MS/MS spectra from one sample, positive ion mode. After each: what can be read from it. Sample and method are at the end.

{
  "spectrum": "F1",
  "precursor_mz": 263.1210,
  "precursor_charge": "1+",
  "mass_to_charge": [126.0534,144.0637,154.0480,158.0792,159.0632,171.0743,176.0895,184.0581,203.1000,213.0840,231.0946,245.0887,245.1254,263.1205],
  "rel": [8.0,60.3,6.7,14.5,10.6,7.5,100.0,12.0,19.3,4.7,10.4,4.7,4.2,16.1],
  "annotation": ["C6H8NO2+ (loss of C4H11NO4)","C6H10NO3+ (loss of C4H9NO3)","C7H8NO3+ (loss of C3H11NO3)","C7H12NO3+ (loss of C3H7NO3)","C7H11O4+ (loss of C3H8N2O2)","C7H11N2O3+ (loss of C3H8O3)","C7H14NO4+ (loss of C3H5NO2)","C8H10NO4+ (loss of C2H9NO2)","C8H15N2O4+ (loss of C2H4O2)","C9H13N2O4+ (loss of CH6O2)","C9H15N2O5+ (loss of CH4O)","","","C10H19N2O6+ (precursor)"]
}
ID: Ion C10H19N2O6+, likely [M+H]+ of C10H18N2O6; structure open. Likely class: Carboxylic acids and derivatives. Elutes at 1.5 min.
Possible structures for C10H18N2O6 [M+H]+ (probability): COC(=O)CCC(NC(=O)C(N)CO)C(=O)OC (in silico), p=0.16; something else, p=0.84

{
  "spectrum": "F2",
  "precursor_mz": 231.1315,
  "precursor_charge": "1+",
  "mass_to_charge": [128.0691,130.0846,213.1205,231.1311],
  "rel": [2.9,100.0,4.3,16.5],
  "annotation": ["","C6H12NO2+ (loss of C4H7NO2)","C10H17N2O3+ (loss of H2O)","C10H19N2O4+ (precursor)"]
}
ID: Composition C10H19N2O4+; not identified further. Likely class: Carboxylic acids and derivatives. Elutes at 1.6 min.

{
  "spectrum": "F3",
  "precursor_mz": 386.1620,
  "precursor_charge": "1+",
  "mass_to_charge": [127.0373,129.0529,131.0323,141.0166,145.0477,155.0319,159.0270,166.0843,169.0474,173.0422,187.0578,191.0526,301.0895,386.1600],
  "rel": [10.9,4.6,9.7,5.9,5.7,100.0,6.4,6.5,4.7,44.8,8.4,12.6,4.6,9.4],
  "annotation": ["C6H7O3+","C6H9O3+","C5H7O4+","C6H5O4+","C6H9O4+","C7H7O4+","C6H7O5+","C9H12NO2+","C8H9O4+","C7H9O5+","C8H11O5+ (loss of C6H17NO6)","C7H11O6+ (loss of C7H17NO5)","","C14H28NO11+ (precursor)"]
}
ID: Ion C14H28NO11+, likely [M+NH4]+ of C14H24O11; structure open. Likely class: Organooxygen compounds. Elutes at 1.6 min.

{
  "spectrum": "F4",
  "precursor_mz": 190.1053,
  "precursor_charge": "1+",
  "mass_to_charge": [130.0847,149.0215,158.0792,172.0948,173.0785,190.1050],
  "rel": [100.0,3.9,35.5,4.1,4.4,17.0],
  "annotation": ["C6H12NO2+ (loss of C2H4O2)","","C7H12NO3+ (loss of CH4O)","C8H14NO3+ (loss of H2O)","C8H13O4+ (loss of NH3)","C8H16NO4+ (precursor)"]
}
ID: Composition C8H16NO4+; not identified further. Elutes at 1.6 min.

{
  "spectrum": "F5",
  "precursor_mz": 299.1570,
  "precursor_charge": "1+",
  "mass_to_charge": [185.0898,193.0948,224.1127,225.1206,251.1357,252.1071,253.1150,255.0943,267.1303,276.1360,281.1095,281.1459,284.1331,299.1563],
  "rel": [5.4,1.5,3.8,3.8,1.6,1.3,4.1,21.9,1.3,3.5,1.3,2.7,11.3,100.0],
  "annotation": ["C8H13N2O3+ (loss of C6H10O2)","C10H13N2O2+ (loss of C4H10O3)","C11H16N2O3+•","C11H17N2O3+ (loss of C3H6O2)","C13H19N2O3+ (loss of CH4O2)","","C12H17N2O4+ (loss of C2H6O)","C11H15N2O5+ (loss of C3H8)","C13H19N2O4+ (loss of CH4O)","","","C14H21N2O4+ (loss of H2O)","C13H20N2O5+•","C14H23N2O5+ (precursor)"]
}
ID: Ion C14H23N2O5+, likely [M+H]+ of C14H22N2O5; structure open. Elutes at 1.6 min.

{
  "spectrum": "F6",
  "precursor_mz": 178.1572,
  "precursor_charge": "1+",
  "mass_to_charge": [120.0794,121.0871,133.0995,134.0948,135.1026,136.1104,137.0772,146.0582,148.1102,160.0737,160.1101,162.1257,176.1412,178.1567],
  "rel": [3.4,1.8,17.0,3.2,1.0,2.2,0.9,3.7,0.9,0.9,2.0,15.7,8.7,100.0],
  "annotation": ["C8H10N+ (loss of C4H10)","C8H11N+•","C10H13+ (loss of C2H7N)","C9H12N+ (loss of C3H8)","","C9H14N+ (loss of C3H6)","","","C10H14N+ (loss of C2H6)","","","C11H16N+ (loss of CH4)","","C12H20N+ (precursor)"]
}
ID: Ion C12H20N+, likely [M+H]+ of C12H19N; structure open. Likely class: Benzene and substituted derivatives. Elutes at 1.6 min.
Possible structures for C12H19N [M+H]+ (probability): 2,6-Diisopropylaniline, CC(C)c1cccc(C(C)C)c1N, p=0.30; something else, p=0.70

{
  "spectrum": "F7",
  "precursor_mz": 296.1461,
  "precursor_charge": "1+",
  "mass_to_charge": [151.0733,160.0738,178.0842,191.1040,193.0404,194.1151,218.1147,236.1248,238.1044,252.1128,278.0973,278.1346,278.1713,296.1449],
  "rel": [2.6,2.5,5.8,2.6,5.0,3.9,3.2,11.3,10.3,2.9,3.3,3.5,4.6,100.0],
  "annotation": ["C9H11O2+ (loss of C6H11NO3)","C10H10NO+ (loss of C5H12O4)","C10H12NO2+ (loss of C5H10O3)","C12H15O2+ (loss of C3H7NO3)","","C11H16NO2+ (loss of C4H6O3)","C13H16NO2+ (loss of C2H6O3)","C13H18NO3+ (loss of C2H4O2)","C12H16NO4+ (loss of C3H6O)","","","C15H20NO4+ (loss of H2O)","","C15H22NO5+ (precursor)"]
}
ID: Composition C15H22NO5+; not identified further. Elutes at 1.7 min.

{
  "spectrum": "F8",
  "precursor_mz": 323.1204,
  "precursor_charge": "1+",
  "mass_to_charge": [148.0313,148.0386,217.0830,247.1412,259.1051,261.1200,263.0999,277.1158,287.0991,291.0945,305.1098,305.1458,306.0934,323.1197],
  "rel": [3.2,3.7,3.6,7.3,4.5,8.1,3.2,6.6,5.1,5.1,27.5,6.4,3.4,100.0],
  "annotation": ["","","C13H13O3+ (loss of C2H6N2O3)","","C14H15N2O3+ (loss of CH2O2 + H2O)","C14H17N2O3+ (loss of CH2O3)","C13H15N2O4+ (loss of C2H4O2)","C14H17N2O4+ (loss of CH2O2)","C15H15N2O4+ (loss of 2 H2O)","C14H15N2O5+ (loss of CH4O)","C15H17N2O5+ (loss of H2O)","","C15H16NO6+ (loss of NH3)","C15H19N2O6+ (precursor)"]
}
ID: Composition C15H19N2O6+; not identified further. Elutes at 1.7 min.

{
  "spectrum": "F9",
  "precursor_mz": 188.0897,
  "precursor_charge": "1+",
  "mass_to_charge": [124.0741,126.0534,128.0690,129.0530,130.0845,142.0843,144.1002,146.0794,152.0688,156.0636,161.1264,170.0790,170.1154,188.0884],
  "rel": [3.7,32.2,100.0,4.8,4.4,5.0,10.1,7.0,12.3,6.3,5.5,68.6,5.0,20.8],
  "annotation": ["","C6H8NO2+ (loss of C2H6O2)","C6H10NO2+ (loss of C2H4O2)","C6H9O3+ (loss of C2H5NO)","C6H12NO2+ (loss of C2H2O2)","C7H12NO2+ (loss of CH2O2)","C7H14NO2+ (loss of CO2)","C6H12NO3+ (loss of C2H2O)","C8H10NO2+ (loss of 2 H2O)","C7H10NO3+ (loss of CH4O)","","C8H12NO3+ (loss of H2O)","","C8H14NO4+ (precursor)"]
}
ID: Ion C8H14NO4+, likely [M+H]+ of C8H13NO4; structure open. Elutes at 1.7 min.

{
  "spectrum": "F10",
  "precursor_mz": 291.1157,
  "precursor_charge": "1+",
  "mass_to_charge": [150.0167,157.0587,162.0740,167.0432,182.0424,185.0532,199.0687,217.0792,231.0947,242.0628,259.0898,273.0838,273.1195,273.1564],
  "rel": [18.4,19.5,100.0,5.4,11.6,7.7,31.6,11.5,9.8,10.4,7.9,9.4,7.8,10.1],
  "annotation": ["C7H4NO3+ (loss of C4H15NO4)","C6H9N2O3+ (loss of C5H10O4)","C6H12NO4+ (loss of C5H7NO3)","","C8H8NO4+ (loss of C3H11NO3)","C7H9N2O4+ (loss of C4H10O3)","C8H11N2O4+ (loss of C3H8O3)","C8H13N2O5+ (loss of C3H6O2)","C9H15N2O5+ (loss of C2H4O2)","C10H12NO6+ (loss of CH7NO)","C10H15N2O6+ (loss of CH4O)","","",""]
}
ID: Ion C11H19N2O7+, likely [M+H]+ of C11H18N2O7; structure open. Likely class: Carboxylic acids and derivatives. Elutes at 1.7 min.

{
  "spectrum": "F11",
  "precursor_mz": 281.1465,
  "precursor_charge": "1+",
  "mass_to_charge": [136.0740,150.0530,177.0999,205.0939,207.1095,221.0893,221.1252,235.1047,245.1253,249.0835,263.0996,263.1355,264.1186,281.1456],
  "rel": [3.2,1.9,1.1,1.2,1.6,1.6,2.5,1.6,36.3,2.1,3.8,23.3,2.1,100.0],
  "annotation": ["C8H10NO+ (loss of C6H11NO3)","C8H8NO2+ (loss of C6H13NO2)","","","C11H15N2O2+ (loss of C3H6O2)","C11H13N2O3+ (loss of C3H8O)","C12H17N2O2+ (loss of C2H4O2)","C12H15N2O3+ (loss of C2H6O)","C14H17N2O2+ (loss of 2 H2O)","","","C14H19N2O3+ (loss of H2O)","","C14H21N2O4+ (precursor)"]
}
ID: Composition C14H21N2O4+; not identified further. Elutes at 1.8 min.
Possible structures for C14H20N2O4 [M+H]+ (probability): NCCCC(NC(Cc1ccccc1)C(=O)O)C(=O)O, p=0.16; 2,5-bis(propylamino)terephthalic acid, CCCNc1cc(C(=O)O)c(NCCC)cc1C(=O)O, p=0.09; something else, p=0.75

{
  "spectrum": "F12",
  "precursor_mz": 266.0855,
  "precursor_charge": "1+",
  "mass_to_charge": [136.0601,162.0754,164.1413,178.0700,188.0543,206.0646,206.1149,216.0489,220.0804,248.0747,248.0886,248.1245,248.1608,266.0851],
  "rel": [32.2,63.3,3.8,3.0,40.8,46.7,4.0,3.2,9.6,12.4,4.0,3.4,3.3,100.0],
  "annotation": ["C5H6N5+ (loss of C5H6O4)","C7H8N5+ (loss of C3H4O4)","","C7H8N5O+ (loss of C3H4O3)","C8H6N5O+ (loss of C2H6O3)","C8H8N5O2+ (loss of C2H4O2)","","C9H6N5O2+ (loss of CH6O2)","C9H10N5O2+ (loss of CH2O2)","C10H10N5O3+ (loss of H2O)","","","","C10H12N5O4+ (precursor)"]
}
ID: Ion C10H12N5O4+, likely [M+H]+ of C10H11N5O4; structure open. Likely class: Carboxylic acids and derivatives. Elutes at 1.8 min.

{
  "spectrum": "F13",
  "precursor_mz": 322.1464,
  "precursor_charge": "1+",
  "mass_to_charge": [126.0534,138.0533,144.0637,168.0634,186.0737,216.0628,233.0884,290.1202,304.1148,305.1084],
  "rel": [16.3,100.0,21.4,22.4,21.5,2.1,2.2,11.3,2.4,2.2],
  "annotation": ["C6H8NO2+ (loss of C7H16O6)","C7H8NO2+ (loss of C6H16O6)","C6H10NO3+ (loss of C7H14O5)","C8H10NO3+ (loss of C5H14O5)","C8H12NO4+ (loss of C5H12O4)","","","C12H20NO7+ (loss of CH4O)","",""]
}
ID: Ion C13H24NO8+, likely [M+H]+ of C13H23NO8; structure open. Likely class: Organooxygen compounds. Elutes at 1.8 min.
Possible structures for C13H23NO8 [M+H]+ (probability): COC(=O)C(C)OC1C(O)C(CO)OC(OC)C1NC(C)=O, p=0.30; CC(=O)NC1C(OCCCCC(=O)O)OC(CO)C(O)C1O, p=0.03; something else, p=0.67

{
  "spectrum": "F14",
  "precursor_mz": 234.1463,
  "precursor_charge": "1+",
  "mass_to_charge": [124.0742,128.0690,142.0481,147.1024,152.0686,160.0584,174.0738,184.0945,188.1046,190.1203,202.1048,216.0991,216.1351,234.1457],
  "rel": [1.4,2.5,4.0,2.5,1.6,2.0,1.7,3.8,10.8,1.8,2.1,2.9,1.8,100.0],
  "annotation": ["C7H10NO+ (loss of C7H10O)","C6H10NO2+ (loss of C8H10)","","C10H13N+•","C8H10NO2+ (loss of C6H10)","","","","C12H14NO+ (loss of C2H6O)","C12H16NO+ (loss of C2H4O)","","","C14H18NO+ (loss of H2O)","C14H20NO2+ (precursor)"]
}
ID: Composition C14H20NO2+; not identified further. Elutes at 1.8 min.

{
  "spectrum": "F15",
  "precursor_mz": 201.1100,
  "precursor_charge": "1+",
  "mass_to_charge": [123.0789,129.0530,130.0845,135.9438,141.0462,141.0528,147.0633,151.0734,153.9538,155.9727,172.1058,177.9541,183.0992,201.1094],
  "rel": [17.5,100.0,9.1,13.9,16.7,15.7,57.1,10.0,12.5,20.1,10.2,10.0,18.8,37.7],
  "annotation": ["C8H11O+ (loss of C2H6O3)","C6H9O3+ (loss of C4H8O)","","","","C7H9O3+ (loss of C3H8O)","C6H11O4+ (loss of C4H6)","C9H11O2+ (loss of CH6O2)","","","","","C10H15O3+ (loss of H2O)","C10H17O4+ (precursor)"]
}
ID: Composition C10H17O4+; not identified further. Elutes at 1.8 min.

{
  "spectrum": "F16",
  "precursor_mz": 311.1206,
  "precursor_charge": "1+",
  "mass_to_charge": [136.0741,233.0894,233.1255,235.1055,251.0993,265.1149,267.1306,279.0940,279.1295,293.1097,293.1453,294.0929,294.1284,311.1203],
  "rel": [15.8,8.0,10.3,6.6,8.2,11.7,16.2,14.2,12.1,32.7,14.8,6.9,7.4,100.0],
  "annotation": ["C8H10NO+ (loss of C6H9NO5)","C12H13N2O3+ (loss of C2H6O3)","C13H17N2O2+ (loss of CH2O4)","C12H15N2O3+ (loss of C2H4O3)","C12H15N2O4+ (loss of C2H4O2)","C13H17N2O4+ (loss of CH2O2)","C13H19N2O4+ (loss of CO2)","C13H15N2O5+ (loss of CH4O)","","C14H17N2O5+ (loss of H2O)","","C14H16NO6+ (loss of NH3)","","C14H19N2O6+ (precursor)"]
}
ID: Composition C14H19N2O6+; not identified further. Elutes at 1.8 min.

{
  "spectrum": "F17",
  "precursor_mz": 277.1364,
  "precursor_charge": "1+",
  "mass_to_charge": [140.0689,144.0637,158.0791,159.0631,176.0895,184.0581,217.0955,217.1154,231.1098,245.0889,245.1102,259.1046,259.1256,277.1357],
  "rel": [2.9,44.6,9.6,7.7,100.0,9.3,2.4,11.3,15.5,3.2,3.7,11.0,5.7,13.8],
  "annotation": ["","C6H10NO3+ (loss of C5H11NO3)","C7H12NO3+ (loss of C4H9NO3)","C7H11O4+ (loss of C4H10N2O2)","C7H14NO4+ (loss of C4H7NO2)","C8H10NO4+ (loss of C3H11NO2)","","C9H17N2O4+ (loss of C2H4O2)","","","","","C11H19N2O5+ (loss of H2O)","C11H21N2O6+ (precursor)"]
}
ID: Ion C11H21N2O6+, likely [M+H]+ of C11H20N2O6; structure open. Likely class: Carboxylic acids and derivatives. Elutes at 1.8 min.
Possible structures for C11H20N2O6 [M+H]+ (probability): COC(=O)CCC(NC(=O)C(N)C(C)O)C(=O)OC (in silico), p=0.13; something else, p=0.87

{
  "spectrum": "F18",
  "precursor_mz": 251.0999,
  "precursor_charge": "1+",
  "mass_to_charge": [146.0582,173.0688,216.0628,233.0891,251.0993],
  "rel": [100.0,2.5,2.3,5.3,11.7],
  "annotation": ["C9H8NO+ (loss of C3H7NO3)","","","C12H13N2O3+ (loss of H2O)","C12H15N2O4+ (precursor)"]
}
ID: Composition C12H15N2O4+; not identified further. Elutes at 1.8 min.

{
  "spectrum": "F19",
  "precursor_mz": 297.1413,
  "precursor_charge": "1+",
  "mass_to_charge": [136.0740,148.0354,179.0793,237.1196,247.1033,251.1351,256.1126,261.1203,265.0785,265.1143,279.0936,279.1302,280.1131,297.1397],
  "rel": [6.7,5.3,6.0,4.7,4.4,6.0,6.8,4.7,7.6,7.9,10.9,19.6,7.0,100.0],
  "annotation": ["C8H10NO+ (loss of C6H11NO4)","","C9H11N2O2+ (loss of C5H10O3)","C12H17N2O3+ (loss of C2H4O2)","","C13H19N2O3+ (loss of CH2O2)","","C14H17N2O3+ (loss of 2 H2O)","","C13H17N2O4+ (loss of CH4O)","","C14H19N2O4+ (loss of H2O)","","C14H21N2O5+ (precursor)"]
}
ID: Composition C14H21N2O5+; not identified further. Elutes at 1.8 min.

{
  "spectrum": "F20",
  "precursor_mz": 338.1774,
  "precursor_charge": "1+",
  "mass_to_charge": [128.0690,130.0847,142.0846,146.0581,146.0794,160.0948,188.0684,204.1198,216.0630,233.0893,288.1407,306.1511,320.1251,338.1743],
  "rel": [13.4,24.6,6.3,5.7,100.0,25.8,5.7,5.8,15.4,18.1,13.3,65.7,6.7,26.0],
  "annotation": ["C6H10NO2+","C6H12NO2+","C7H12NO2+ (loss of C7H16O6)","C9H8NO+ (loss of C5H20O7)","C6H12NO3+ (loss of C8H16O5)","C7H14NO3+ (loss of C7H14O5)","","C9H18NO4+ (loss of C5H10O4)","","","C13H22NO6+ (loss of CH6O2)","C13H24NO7+ (loss of CH4O)","","C14H28NO8+ (precursor)"]
}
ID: Composition C14H28NO8+; not identified further. Likely class: Organooxygen compounds. Elutes at 1.8 min.

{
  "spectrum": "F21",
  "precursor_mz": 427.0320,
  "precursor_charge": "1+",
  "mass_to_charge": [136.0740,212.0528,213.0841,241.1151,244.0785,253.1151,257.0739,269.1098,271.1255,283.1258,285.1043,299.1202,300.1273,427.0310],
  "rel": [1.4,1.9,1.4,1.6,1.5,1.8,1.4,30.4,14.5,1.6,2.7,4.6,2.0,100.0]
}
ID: No confident match or formula. Elutes at 1.8 min.

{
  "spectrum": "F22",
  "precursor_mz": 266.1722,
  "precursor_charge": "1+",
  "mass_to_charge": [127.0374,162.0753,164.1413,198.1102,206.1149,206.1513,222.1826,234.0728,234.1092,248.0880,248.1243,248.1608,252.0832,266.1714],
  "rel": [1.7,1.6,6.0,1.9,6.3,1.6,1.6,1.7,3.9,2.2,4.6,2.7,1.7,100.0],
  "annotation": ["C6H7O3+ (loss of C9H17N)","","C11H18N+ (loss of C4H6O3)","C10H16NO3+ (loss of C5H8)","C12H16NO2+ (loss of C3H8O)","C13H20NO+ (loss of C2H4O2)","C14H24NO+ (loss of CO2)","","","","","C15H22NO2+ (loss of H2O)","","C15H24NO3+ (precursor)"]
}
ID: Composition C15H24NO3+; not identified further. Elutes at 1.8 min.

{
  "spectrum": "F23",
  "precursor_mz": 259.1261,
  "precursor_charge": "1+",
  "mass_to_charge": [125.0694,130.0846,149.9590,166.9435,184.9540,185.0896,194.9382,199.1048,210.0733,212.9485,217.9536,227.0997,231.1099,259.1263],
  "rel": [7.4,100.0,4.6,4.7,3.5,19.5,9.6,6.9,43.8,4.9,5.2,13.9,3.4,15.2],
  "annotation": ["C6H9N2O+ (loss of C5H10O4)","C6H12NO2+ (loss of C5H7NO3)","","","","C8H13N2O3+ (loss of C3H6O2)","","C9H15N2O3+ (loss of C2H4O2)","C10H12NO4+ (loss of CH7NO)","","","C10H15N2O4+ (loss of CH4O)","","C11H19N2O5+ (precursor)"]
}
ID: Ion C11H19N2O5+, likely [M+H]+ of C11H18N2O5; structure open. Likely class: Carboxylic acids and derivatives. Elutes at 1.8 min.

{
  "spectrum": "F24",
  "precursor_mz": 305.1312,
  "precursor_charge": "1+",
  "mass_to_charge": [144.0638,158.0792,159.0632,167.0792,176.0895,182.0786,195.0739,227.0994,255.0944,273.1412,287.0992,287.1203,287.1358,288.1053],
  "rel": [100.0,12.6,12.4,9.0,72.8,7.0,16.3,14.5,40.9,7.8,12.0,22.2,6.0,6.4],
  "annotation": ["C6H10NO3+ (loss of C6H11NO4)","C7H12NO3+ (loss of C5H9NO4)","C7H11O4+ (loss of C5H10N2O3)","C8H11N2O2+ (loss of C4H10O5)","C7H14NO4+ (loss of C5H7NO3)","C9H12NO3+ (loss of C3H9NO4)","C9H11N2O3+ (loss of C3H10O4)","C10H15N2O4+ (loss of C2H6O3)","C11H15N2O5+ (loss of CH6O2)","","","C12H19N2O6+ (loss of H2O)","","C12H18NO7+ (loss of NH3)"]
}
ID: Ion C12H21N2O7+, likely [M+H]+ of C12H20N2O7; structure open. Likely class: Carboxylic acids and derivatives. Elutes at 1.8 min.

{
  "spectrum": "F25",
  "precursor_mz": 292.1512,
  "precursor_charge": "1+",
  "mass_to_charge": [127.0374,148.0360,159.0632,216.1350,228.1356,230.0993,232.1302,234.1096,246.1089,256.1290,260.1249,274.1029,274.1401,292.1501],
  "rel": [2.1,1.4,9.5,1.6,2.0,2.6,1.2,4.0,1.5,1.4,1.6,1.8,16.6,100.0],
  "annotation": ["C6H7O3+ (loss of C10H15NO)","","C7H11O4+ (loss of C9H11N)","C14H18NO+ (loss of C2H4O3)","C15H18NO+ (loss of CH2O2 + H2O)","","C14H18NO2+ (loss of C2H4O2)","C13H16NO3+ (loss of C3H6O)","C14H16NO3+ (loss of C2H6O)","","C15H18NO3+ (loss of CH4O)","","C16H20NO3+ (loss of H2O)","C16H22NO4+ (precursor)"]
}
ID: Composition C16H22NO4+; not identified further. Elutes at 1.9 min.

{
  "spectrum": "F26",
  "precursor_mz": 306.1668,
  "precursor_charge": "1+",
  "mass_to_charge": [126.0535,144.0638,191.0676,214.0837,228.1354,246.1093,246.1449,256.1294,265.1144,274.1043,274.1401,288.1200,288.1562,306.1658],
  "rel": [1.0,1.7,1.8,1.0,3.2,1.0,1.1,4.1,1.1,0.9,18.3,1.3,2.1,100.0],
  "annotation": ["C6H8NO2+ (loss of C11H16O2)","C6H10NO3+ (loss of C11H14O)","C11H11O3+ (loss of C6H13NO)","","C15H18NO+ (loss of C2H6O3)","C14H16NO3+ (loss of C3H8O)","","C16H18NO2+ (loss of CH6O2)","","","C16H20NO3+ (loss of CH4O)","","C17H22NO3+ (loss of H2O)","C17H24NO4+ (precursor)"]
}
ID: Ion C17H24NO4+, likely [M+H]+ of C17H23NO4; structure open. Elutes at 1.9 min.
Possible structures for C17H23NO4 [M+H]+ (probability): COC1CC=C2CCN3CCCC4(O)COC(=O)C=C4C23C1, p=0.27; COC1CC=C2CCN3CCCC4(CO)OC(=O)C=C4C23C1, p=0.04; something else, p=0.69

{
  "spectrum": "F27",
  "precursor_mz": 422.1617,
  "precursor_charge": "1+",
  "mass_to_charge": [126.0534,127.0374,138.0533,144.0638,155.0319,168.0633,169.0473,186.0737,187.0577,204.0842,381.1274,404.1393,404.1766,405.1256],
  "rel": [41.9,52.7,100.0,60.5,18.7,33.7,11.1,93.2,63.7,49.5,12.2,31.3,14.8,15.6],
  "annotation": ["C6H8NO2+","C6H7O3+","C7H8NO2+","C6H10NO3+","C7H7O4+","C8H10NO3+","C8H9O4+","C8H12NO4+","C8H11O5+","C8H14NO5+","","","",""]
}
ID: Composition C17H28NO11+; not identified further. Likely class: Organooxygen compounds. Elutes at 1.9 min.

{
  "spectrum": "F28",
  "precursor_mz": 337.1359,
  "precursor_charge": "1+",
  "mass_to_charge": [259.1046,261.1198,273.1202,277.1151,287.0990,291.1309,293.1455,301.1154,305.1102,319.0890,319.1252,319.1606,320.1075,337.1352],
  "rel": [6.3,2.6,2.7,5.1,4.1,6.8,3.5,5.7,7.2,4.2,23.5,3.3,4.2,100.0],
  "annotation": ["C14H15N2O3+ (loss of C2H6O3)","C14H17N2O3+ (loss of C2H4O3)","C15H17N2O3+ (loss of CH2O2 + H2O)","C14H17N2O4+ (loss of C2H4O2)","C15H15N2O4+ (loss of CH6O2)","C15H19N2O4+ (loss of CH2O2)","C15H21N2O4+ (loss of CO2)","C16H17N2O4+ (loss of 2 H2O)","C15H17N2O5+ (loss of CH4O)","","C16H19N2O5+ (loss of H2O)","","","C16H21N2O6+ (precursor)"]
}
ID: Tentative composition C16H21N2O6+. Elutes at 1.9 min.

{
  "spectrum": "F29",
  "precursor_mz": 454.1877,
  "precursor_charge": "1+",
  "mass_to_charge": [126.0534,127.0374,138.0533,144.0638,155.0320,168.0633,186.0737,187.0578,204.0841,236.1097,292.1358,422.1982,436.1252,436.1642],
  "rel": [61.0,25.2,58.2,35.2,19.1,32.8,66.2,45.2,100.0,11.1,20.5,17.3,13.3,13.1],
  "annotation": ["C6H8NO2+","C6H7O3+","C7H8NO2+","C6H10NO3+","C7H7O4+","C8H10NO3+","C8H12NO4+","C8H11O5+","C8H14NO5+","C9H18NO6+","C12H22NO7+ (loss of C6H10O5)","","",""]
}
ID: Composition C18H32NO12+; not identified further. Likely class: Organooxygen compounds. Elutes at 1.9 min.

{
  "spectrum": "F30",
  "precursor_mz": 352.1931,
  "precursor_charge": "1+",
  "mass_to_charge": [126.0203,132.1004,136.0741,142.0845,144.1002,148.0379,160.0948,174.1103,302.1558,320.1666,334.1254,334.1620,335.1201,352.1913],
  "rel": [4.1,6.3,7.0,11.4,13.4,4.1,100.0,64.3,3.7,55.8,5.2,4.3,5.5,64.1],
  "annotation": ["","C6H14NO2+","C8H10NO+","C7H12NO2+","C7H14NO2+","C8H6NO2+","C7H14NO3+ (loss of C8H16O5)","C8H16NO3+ (loss of C7H14O5)","","C14H26NO7+ (loss of CH4O)","","","","C15H30NO8+ (precursor)"]
}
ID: Composition C15H30NO8+; not identified further. Likely class: Organooxygen compounds. Elutes at 1.9 min.

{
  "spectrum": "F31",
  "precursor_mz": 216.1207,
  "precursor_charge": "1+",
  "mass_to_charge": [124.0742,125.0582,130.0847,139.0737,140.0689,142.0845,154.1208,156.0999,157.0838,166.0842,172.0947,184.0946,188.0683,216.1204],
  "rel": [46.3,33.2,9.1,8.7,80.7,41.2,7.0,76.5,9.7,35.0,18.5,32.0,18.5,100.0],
  "annotation": ["C7H10NO+ (loss of C3H8O3)","C7H9O2+ (loss of C3H9NO2)","C6H12NO2+ (loss of C4H6O2)","C8H11O2+ (loss of C2H7NO2)","C7H10NO2+ (loss of C3H8O2)","C7H12NO2+ (loss of C3H6O2)","C9H16NO+ (loss of CH2O3)","C8H14NO2+ (loss of C2H4O2)","C8H13O3+ (loss of C2H5NO)","C9H12NO2+ (loss of CH6O2)","C8H14NO3+ (loss of C2H4O)","C9H14NO3+ (loss of CH4O)","","C10H18NO4+ (precursor)"]
}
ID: Ion C10H18NO4+, likely [M+H]+ of C10H17NO4; structure open. Elutes at 1.9 min.

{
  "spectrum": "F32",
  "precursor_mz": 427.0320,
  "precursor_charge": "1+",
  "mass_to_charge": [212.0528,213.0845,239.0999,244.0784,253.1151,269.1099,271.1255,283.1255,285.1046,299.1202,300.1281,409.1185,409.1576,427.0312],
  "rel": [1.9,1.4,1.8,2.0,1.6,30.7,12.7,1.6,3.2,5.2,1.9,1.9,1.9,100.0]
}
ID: No annotation. Elutes at 1.9 min.

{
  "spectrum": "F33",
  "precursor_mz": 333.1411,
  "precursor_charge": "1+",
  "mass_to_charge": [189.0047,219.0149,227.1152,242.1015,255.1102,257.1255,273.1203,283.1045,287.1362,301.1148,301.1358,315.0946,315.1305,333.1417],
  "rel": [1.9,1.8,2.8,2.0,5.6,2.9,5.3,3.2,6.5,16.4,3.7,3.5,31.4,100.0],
  "annotation": ["","","C14H15N2O+ (loss of C3H6O4)","","C15H15N2O2+ (loss of C2H6O3)","C15H17N2O2+ (loss of C2H4O3)","C15H17N2O3+ (loss of C2H4O2)","C16H15N2O3+ (loss of CH6O2)","C16H19N2O3+ (loss of CH2O2)","C16H17N2O4+ (loss of CH4O)","","","C17H19N2O4+ (loss of H2O)","C17H21N2O5+ (precursor)"]
}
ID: Composition C17H21N2O5+; not identified further. Elutes at 1.9 min.

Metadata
Acquired on: Orbitrap Fusion
Preparation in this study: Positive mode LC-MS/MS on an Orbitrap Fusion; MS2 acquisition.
Study design: Interlaboratory comparison of LC-MS profiling of marine dissolved organic matter and algal extracts. Samples include algal extract alone, a marine DOM matrix, and mixtures of algal extract with the matrix at different proportions.
Sample metadata: method: positive mode, MS2, Orbitrap Fusion
Data set: DOM Interlab-LCMS 2021 - lab20
